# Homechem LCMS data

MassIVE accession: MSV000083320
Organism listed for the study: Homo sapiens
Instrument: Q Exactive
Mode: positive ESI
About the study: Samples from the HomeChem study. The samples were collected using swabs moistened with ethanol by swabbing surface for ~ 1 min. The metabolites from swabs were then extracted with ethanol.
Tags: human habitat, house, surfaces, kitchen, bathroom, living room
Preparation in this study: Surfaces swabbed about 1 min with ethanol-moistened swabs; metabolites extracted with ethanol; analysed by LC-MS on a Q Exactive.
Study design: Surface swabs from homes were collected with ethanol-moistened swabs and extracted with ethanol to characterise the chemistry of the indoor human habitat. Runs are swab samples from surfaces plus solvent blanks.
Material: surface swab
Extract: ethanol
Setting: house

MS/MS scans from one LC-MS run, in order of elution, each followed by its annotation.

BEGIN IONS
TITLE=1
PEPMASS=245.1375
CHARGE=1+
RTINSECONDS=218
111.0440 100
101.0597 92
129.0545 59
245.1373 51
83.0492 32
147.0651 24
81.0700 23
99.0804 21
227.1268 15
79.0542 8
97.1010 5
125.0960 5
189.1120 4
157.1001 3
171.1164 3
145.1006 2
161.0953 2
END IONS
Ion formula C12H21O5+; adduct and structure open. Possibly formed in the source.
Peak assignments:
79.0542 C6H7+
81.0700 C6H9+
83.0492 C5H7O+
97.1010 C7H13+
99.0804 C6H11O+
101.0597 C5H9O2+
111.0440 C6H7O2+
125.0960 C8H13O+
129.0545 C6H9O3+
147.0651 C6H11O4+ (loss of C6H10O)
189.1120 C9H17O4+ (loss of C3H4O)
227.1268 C12H19O4+ (loss of H2O)
245.1373 C12H21O5+ (precursor)

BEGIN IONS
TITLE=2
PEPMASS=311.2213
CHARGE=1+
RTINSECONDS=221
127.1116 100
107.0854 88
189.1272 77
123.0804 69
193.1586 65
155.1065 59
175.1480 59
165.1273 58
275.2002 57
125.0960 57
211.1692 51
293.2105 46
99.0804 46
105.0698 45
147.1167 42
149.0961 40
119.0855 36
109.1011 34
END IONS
Ion formula C18H31O4+; adduct and structure open.
Peak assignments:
99.0804 C6H11O+
105.0698 C8H9+
107.0854 C8H11+
109.1011 C8H13+
119.0855 C9H11+
123.0804 C8H11O+
125.0960 C8H13O+
127.1116 C8H15O+
147.1167 C11H15+
149.0961 C10H13O+
155.1065 C9H15O2+
165.1273 C11H17O+
175.1480 C13H19+
193.1586 C13H21O+
211.1692 C13H23O2+
275.2002 C18H27O2+ (loss of 2 H2O)
293.2105 C18H29O3+ (loss of H2O)

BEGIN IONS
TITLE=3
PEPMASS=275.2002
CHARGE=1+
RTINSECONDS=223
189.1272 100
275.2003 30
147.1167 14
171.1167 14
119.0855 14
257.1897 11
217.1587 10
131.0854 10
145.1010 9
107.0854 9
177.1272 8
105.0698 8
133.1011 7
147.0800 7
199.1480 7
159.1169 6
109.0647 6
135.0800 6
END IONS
Ion formula C18H27O2+; adduct and structure open.
Peak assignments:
105.0698 C8H9+
107.0854 C8H11+
109.0647 C7H9O+
119.0855 C9H11+
131.0854 C10H11+
133.1011 C10H13+
135.0800 C9H11O+
145.1010 C11H13+
147.0800 C10H11O+
147.1167 C11H15+
159.1169 C12H15+
171.1167 C13H15+
177.1272 C12H17O+ (loss of C6H10O)
189.1272 C13H17O+ (loss of C5H10O)
199.1480 C15H19+ (loss of C3H8O2)
217.1587 C15H21O+ (loss of C3H6O)
257.1897 C18H25O+ (loss of H2O)
275.2003 C18H27O2+ (precursor)

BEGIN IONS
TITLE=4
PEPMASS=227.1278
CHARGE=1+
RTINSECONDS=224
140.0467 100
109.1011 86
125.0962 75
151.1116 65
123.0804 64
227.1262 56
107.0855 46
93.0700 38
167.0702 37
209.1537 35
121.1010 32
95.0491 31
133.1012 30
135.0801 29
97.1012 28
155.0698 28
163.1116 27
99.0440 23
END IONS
Unknown.

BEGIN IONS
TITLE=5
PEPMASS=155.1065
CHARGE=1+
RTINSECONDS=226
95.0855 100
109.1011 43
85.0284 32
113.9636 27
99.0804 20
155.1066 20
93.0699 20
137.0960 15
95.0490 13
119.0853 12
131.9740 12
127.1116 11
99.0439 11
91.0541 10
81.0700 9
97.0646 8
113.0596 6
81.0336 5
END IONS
Ion formula C9H15O2+; adduct and structure open.
Peak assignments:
81.0336 C5H5O+ (loss of C4H10O)
81.0700 C6H9+ (loss of C3H6O2)
85.0284 C4H5O2+ (loss of C5H10)
91.0541 C7H7+ (loss of C2H8O2)
93.0699 C7H9+ (loss of C2H6O2)
95.0490 C6H7O+ (loss of C3H8O)
95.0855 C7H11+ (loss of C2H4O2)
97.0646 C6H9O+ (loss of C3H6O)
99.0439 C5H7O2+ (loss of C4H8)
99.0804 C6H11O+ (loss of C3H4O)
109.1011 C8H13+ (loss of CH2O2)
113.0596 C6H9O2+ (loss of C3H6)
119.0853 C9H11+ (loss of 2 H2O)
127.1116 C8H15O+ (loss of CO)
137.0960 C9H13O+ (loss of H2O)
155.1066 C9H15O2+ (precursor)

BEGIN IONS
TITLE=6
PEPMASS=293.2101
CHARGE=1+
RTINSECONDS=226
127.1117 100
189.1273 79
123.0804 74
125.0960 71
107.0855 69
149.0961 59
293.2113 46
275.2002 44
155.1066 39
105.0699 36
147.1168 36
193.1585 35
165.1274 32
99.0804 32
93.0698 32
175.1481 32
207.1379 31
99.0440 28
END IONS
Ion formula C18H29O3+; adduct and structure open.
Peak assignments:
93.0698 C7H9+
99.0440 C5H7O2+
99.0804 C6H11O+
105.0699 C8H9+
107.0855 C8H11+
123.0804 C8H11O+
125.0960 C8H13O+
127.1117 C8H15O+
147.1168 C11H15+
149.0961 C10H13O+
155.1066 C9H15O2+
165.1274 C11H17O+
175.1481 C13H19+
189.1273 C13H17O+
193.1585 C13H21O+
207.1379 C13H19O2+ (loss of C5H10O)
275.2002 C18H27O2+ (loss of H2O)
293.2113 C18H29O3+ (precursor)

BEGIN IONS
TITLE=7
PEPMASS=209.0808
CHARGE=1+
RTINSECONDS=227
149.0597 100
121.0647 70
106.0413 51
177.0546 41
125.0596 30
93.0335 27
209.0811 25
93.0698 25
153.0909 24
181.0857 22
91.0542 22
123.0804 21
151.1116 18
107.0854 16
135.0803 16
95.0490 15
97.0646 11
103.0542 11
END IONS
Ion formula C11H13O4+; adduct and structure open.
Peak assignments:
91.0542 C7H7+
93.0335 C6H5O+
93.0698 C7H9+
95.0490 C6H7O+
97.0646 C6H9O+
103.0542 C8H7+
106.0413 C7H6O+•
107.0854 C8H11+
121.0647 C8H9O+ (loss of C3H4O3)
123.0804 C8H11O+ (loss of C3H2O3)
125.0596 C7H9O2+ (loss of C4H4O2)
135.0803 C9H11O+ (loss of C2H2O3)
149.0597 C9H9O2+ (loss of C2H4O2)
153.0909 C9H13O2+ (loss of C2O2)
177.0546 C10H9O3+ (loss of CH4O)
181.0857 C10H13O3+ (loss of CO)
209.0811 C11H13O4+ (precursor)

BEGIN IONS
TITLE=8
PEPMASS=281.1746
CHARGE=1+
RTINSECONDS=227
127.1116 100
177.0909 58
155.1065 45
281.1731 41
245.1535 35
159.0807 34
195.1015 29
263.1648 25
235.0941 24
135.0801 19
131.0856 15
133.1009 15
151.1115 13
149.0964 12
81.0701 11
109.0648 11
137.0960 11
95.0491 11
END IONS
Ion formula C16H25O4+; adduct and structure open.
Peak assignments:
81.0701 C6H9+
95.0491 C6H7O+
109.0648 C7H9O+
127.1116 C8H15O+
131.0856 C10H11+
133.1009 C10H13+
135.0801 C9H11O+
137.0960 C9H13O+
149.0964 C10H13O+
151.1115 C10H15O+
155.1065 C9H15O2+
177.0909 C11H13O2+
195.1015 C11H15O3+ (loss of C5H10O)
245.1535 C16H21O2+ (loss of 2 H2O)
263.1648 C16H23O3+ (loss of H2O)
281.1731 C16H25O4+ (precursor)

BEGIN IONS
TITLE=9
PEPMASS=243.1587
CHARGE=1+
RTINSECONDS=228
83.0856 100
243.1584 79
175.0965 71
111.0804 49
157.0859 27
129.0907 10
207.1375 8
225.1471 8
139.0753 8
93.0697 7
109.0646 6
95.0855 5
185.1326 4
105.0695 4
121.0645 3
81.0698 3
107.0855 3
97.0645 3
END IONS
Ion C13H23O4+, likely [M+H]+ of C13H22O4; structure open.
Structure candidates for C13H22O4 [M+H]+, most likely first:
3,3-dimethyl-1,5-dioxacyclotridecane-6,13-dione, CC1(C)COC(=O)CCCCCCC(=O)OC1 (0.10)
1,7-dioxacyclopentadecane-8,15-dione, O=C1CCCCCCC(=O)OCCCCCO1 (0.08)
none of these (0.82)
Peak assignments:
83.0856 C6H11+
93.0697 C7H9+
95.0855 C7H11+
109.0646 C7H9O+
111.0804 C7H11O+
129.0907 C7H13O2+
139.0753 C8H11O2+
157.0859 C8H13O3+ (loss of C5H10O)
175.0965 C8H15O4+ (loss of C5H8)
207.1375 C13H19O2+ (loss of 2 H2O)
243.1584 C13H23O4+ (precursor)

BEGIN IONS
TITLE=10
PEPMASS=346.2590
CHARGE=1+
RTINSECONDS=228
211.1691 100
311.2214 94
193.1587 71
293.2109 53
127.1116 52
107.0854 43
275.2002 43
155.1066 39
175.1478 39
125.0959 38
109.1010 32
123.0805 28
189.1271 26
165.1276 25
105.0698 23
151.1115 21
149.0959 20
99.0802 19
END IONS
Ion C18H36NO5+, likely [M+NH4]+ of C18H32O5; structure open.
Peak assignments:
99.0802 C6H11O+
105.0698 C8H9+
107.0854 C8H11+
109.1010 C8H13+
123.0805 C8H11O+
125.0959 C8H13O+
127.1116 C8H15O+
149.0959 C10H13O+
151.1115 C10H15O+
155.1066 C9H15O2+
165.1276 C11H17O+
175.1478 C13H19+
189.1271 C13H17O+
211.1691 C13H23O2+
275.2002 C18H27O2+ (loss of H9NO3)
293.2109 C18H29O3+ (loss of 2 H2O + NH3)
311.2214 C18H31O4+ (loss of H2O + NH3)

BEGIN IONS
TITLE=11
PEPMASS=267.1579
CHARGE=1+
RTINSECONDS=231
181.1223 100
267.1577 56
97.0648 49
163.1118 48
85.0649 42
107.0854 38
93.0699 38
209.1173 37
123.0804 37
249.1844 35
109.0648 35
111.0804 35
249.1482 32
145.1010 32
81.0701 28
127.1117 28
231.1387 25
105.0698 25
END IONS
Ion formula C15H23O4+; adduct and structure open.
Structure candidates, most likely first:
CC1=COC2OC3(C)CCC4C(C)CCC1C24OO3 as [M+H]+ (0.07)
Dihydroartemisinin, CC1CCC2C(C)C(O)OC3OC4(C)CCC1C32OO4 as [M+H-H2O]+ (0.07)
Deoxyartemisinin, CC1CCC2C(C)C(=O)OC3OC4(C)CCC1C32O4 as [M+H]+ (0.05)
none of these (0.81)
Peak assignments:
81.0701 C6H9+
85.0649 C5H9O+
93.0699 C7H9+
97.0648 C6H9O+
105.0698 C8H9+
107.0854 C8H11+
109.0648 C7H9O+
111.0804 C7H11O+
123.0804 C8H11O+
127.1117 C8H15O+
145.1010 C11H13+
163.1118 C11H15O+
181.1223 C11H17O2+ (loss of C4H6O2)
209.1173 C12H17O3+ (loss of C3H6O)
231.1387 C15H19O2+ (loss of 2 H2O)
249.1482 C15H21O3+ (loss of H2O)
267.1577 C15H23O4+ (precursor)

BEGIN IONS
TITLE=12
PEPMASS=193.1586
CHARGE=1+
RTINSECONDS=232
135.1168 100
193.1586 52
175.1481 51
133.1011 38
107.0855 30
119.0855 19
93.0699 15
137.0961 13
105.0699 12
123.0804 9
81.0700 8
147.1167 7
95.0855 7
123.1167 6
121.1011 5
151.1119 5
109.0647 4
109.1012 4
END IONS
Ion formula C13H21O+; adduct and structure open.
Peak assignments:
81.0700 C6H9+
93.0699 C7H9+
95.0855 C7H11+ (loss of C6H10O)
105.0699 C8H9+ (loss of C5H12O)
107.0855 C8H11+ (loss of C5H10O)
109.0647 C7H9O+ (loss of C6H12)
109.1012 C8H13+ (loss of C5H8O)
119.0855 C9H11+ (loss of C4H10O)
121.1011 C9H13+ (loss of C4H8O)
123.0804 C8H11O+ (loss of C5H10)
123.1167 C9H15+ (loss of C4H6O)
133.1011 C10H13+ (loss of C3H8O)
135.1168 C10H15+ (loss of C3H6O)
137.0961 C9H13O+ (loss of C4H8)
147.1167 C11H15+ (loss of C2H6O)
151.1119 C10H15O+ (loss of C3H6)
175.1481 C13H19+ (loss of H2O)
193.1586 C13H21O+ (precursor)
